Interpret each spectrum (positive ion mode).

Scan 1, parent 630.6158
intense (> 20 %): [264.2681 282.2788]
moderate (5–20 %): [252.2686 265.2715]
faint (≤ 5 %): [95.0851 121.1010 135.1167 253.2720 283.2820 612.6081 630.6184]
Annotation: The ion is C42H80NO2+. Class: Sphingolipids. (p = 1.00). It comes off at 64.7 min.
Peaks:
  252.2686: C17H34N+
  264.2681: C18H34N+
  282.2788: C18H36NO+
  630.6184: precursor

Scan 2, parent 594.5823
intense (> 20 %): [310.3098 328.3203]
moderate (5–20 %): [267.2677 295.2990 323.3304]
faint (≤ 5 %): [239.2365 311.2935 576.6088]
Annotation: Likely formula C38H75NO3 ([M+H]+, ion C38H76NO3+). Class: Fatty Acyls. (p = 0.97). It comes off at 64.7 min.
Possible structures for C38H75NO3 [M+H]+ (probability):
  2-(octadecanoylamino)ethyl octadecanoate, CCCCCCCCCCCCCCCCCC(=O)NCCOC(=O)CCCCCCCCCCCCCCCCC (18%)
  N-(2-hydroxyethyl)-N-octadecanoyloctadecanamide, CCCCCCCCCCCCCCCCCC(=O)N(CCO)C(=O)CCCCCCCCCCCCCCCCC (3%)
  something else (79%)
Peaks:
  239.2365: C16H31O+
  267.2677: C18H35O+
  295.2990: C20H39O+
  310.3098: C20H40NO+
  311.2935: C20H39O2+
  323.3304: C22H43O+
  328.3203: C20H42NO2+

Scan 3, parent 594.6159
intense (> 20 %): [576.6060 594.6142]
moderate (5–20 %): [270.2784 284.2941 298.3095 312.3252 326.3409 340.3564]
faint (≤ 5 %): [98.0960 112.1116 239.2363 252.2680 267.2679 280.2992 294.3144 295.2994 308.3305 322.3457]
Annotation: Likely formula C39H79NO2 ([M+H]+, ion C39H80NO2+). (p = 0.88). It comes off at 65.7 min.
Peaks:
  112.1116: C7H14N+
  267.2679: C18H35O+
  270.2784: C17H36NO+
  280.2992: C19H38N+
  284.2941: C18H38NO+
  294.3144: C20H40N+
  295.2994: C20H39O+
  298.3095: C19H40NO+
  312.3252: C20H42NO+
  326.3409: C21H44NO+
  340.3564: C22H46NO+
  576.6060: C39H78NO+ (loss of H2O)
  594.6142: precursor

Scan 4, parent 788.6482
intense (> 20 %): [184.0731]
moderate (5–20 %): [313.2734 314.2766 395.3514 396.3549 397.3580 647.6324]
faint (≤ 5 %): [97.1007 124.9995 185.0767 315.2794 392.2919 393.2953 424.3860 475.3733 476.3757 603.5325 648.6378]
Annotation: The ion is C45H91NO7P+. (p = 0.97). It comes off at 65.8 min.
Peaks:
  184.0731: C5H15NO4P+
  313.2734: C19H37O3+
  395.3514: C25H47O3+
  647.6324: C43H83O3+

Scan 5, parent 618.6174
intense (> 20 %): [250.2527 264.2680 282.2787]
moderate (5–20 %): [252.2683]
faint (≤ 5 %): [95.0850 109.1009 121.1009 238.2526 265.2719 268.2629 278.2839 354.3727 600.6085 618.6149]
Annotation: Head-group and chain ions give ceramide: Cer 18:1;O2/23:0, C41H81NO3, [M+H-H2O]+. It comes off at 65.8 min.
Peaks:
  250.2527: C17H32N+
  252.2683: C17H34N+
  264.2680: C18H34N+
  268.2629: C17H34NO+
  282.2787: C18H36NO+
  618.6149: precursor

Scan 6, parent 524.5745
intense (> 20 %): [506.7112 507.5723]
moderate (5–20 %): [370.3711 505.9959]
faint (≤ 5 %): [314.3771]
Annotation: The ion is C35H74NO+. (p = 0.90). It comes off at 66.4 min.

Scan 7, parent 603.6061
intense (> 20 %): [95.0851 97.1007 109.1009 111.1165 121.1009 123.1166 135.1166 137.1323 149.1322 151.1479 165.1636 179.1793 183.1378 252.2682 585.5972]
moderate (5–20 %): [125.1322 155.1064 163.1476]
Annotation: Level 4: C41H79O2+. It comes off at 66.5 min.
Peaks:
  95.0851: C7H11+
  97.1007: C7H13+
  109.1009: C8H13+
  111.1165: C8H15+
  121.1009: C9H13+
  123.1166: C9H15+
  125.1322: C9H17+
  135.1166: C10H15+
  137.1323: C10H17+
  149.1322: C11H17+
  151.1479: C11H19+
  155.1064: C9H15O2+
  163.1476: C12H19+
  165.1636: C12H21+
  179.1793: C13H23+
  183.1378: C11H19O2+
  585.5972: C41H77O+ (loss of H2O)

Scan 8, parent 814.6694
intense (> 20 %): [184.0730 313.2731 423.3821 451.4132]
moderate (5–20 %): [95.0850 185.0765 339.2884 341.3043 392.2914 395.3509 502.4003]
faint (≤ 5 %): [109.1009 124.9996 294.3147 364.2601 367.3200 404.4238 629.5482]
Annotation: Likely formula C47H92NO7P ([M+H]+, ion C47H93NO7P+). (p = 0.91). It comes off at 67.5 min.
Peaks:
  95.0850: C7H11+
  109.1009: C8H13+
  184.0730: C5H15NO4P+
  313.2731: C19H37O3+
  339.2884: C21H39O3+
  341.3043: C21H41O3+
  392.2914: C20H43NO4P+
  395.3509: C25H47O3+
  423.3821: C27H51O3+
  451.4132: C29H55O3+
  502.4003: C28H57NO4P+

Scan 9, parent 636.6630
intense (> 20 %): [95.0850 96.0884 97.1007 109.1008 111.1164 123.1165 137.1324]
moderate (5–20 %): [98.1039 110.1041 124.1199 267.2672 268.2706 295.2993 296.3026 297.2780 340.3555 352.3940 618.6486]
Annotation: The ion is C42H86NO2+. (p = 0.93). It comes off at 67.8 min.
Peaks:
  95.0850: C7H11+
  97.1007: C7H13+
  109.1008: C8H13+
  111.1164: C8H15+
  123.1165: C9H15+
  137.1324: C10H17+
  267.2672: C18H35O+
  295.2993: C20H39O+
  297.2780: C19H37O2+
  340.3555: C22H46NO+
  352.3940: C24H50N+

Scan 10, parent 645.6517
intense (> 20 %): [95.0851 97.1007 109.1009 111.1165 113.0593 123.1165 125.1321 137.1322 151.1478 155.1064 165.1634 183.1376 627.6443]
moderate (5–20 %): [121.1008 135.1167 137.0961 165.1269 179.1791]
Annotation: Ion formula probably C44H85O2+. (p = 0.64). It comes off at 68.2 min.
Peaks:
  95.0851: C7H11+
  97.1007: C7H13+
  109.1009: C8H13+
  111.1165: C8H15+
  113.0593: C6H9O2+
  121.1008: C9H13+
  123.1165: C9H15+
  125.1321: C9H17+
  135.1167: C10H15+
  137.0961: C9H13O+
  137.1322: C10H17+
  151.1478: C11H19+
  155.1064: C9H15O2+
  165.1269: C11H17O+
  165.1634: C12H21+
  179.1791: C13H23+
  183.1376: C11H19O2+
  627.6443: C44H83O+ (loss of H2O)

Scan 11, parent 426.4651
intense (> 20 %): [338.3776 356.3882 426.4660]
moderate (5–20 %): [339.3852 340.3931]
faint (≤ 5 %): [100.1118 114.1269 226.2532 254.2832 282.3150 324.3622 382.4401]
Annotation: The ion is C28H60NO+. Class: Organonitrogen compounds. (p = 0.98). It comes off at 69.1 min.
Peaks:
  338.3776: C23H48N+ (loss of C5H12O)
  340.3931: C23H50N+ (loss of C5H10O)
  356.3882: C23H50NO+ (loss of C5H10)
  426.4660: precursor

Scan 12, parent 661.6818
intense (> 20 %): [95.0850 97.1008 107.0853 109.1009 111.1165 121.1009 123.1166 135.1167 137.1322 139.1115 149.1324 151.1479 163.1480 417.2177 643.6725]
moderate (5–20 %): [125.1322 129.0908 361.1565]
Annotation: C45H89O2+ fits the precursor and fragments; [M+H]+ of C45H88O2. Structure not assigned. It comes off at 69.4 min.
Peaks:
  95.0850: C7H11+
  97.1008: C7H13+
  107.0853: C8H11+
  109.1009: C8H13+
  111.1165: C8H15+
  121.1009: C9H13+
  123.1166: C9H15+
  125.1322: C9H17+
  129.0908: C7H13O2+
  135.1167: C10H15+
  137.1322: C10H17+
  139.1115: C9H15O+
  149.1324: C11H17+
  151.1479: C11H19+
  163.1480: C12H19+
  643.6725: C45H87O+ (loss of H2O)

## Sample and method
Source: Homo sapiens
MS platform: LTQ Orbitrap Velos
Study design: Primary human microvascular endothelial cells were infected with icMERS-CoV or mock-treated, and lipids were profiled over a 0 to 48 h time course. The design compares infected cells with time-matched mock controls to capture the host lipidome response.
Sample metadata: treatment: icMERS-CoV infection; time: 0 h; material: primary human microvascular endothelial cells; extract: MPLEx chloroform phase (lipids); method: lipidomics, positive mode, HSS T3 column, LTQ Orbitrap Velos
Dataset: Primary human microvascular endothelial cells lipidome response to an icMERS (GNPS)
Tags: omics, lipidomics, MERS-CoV
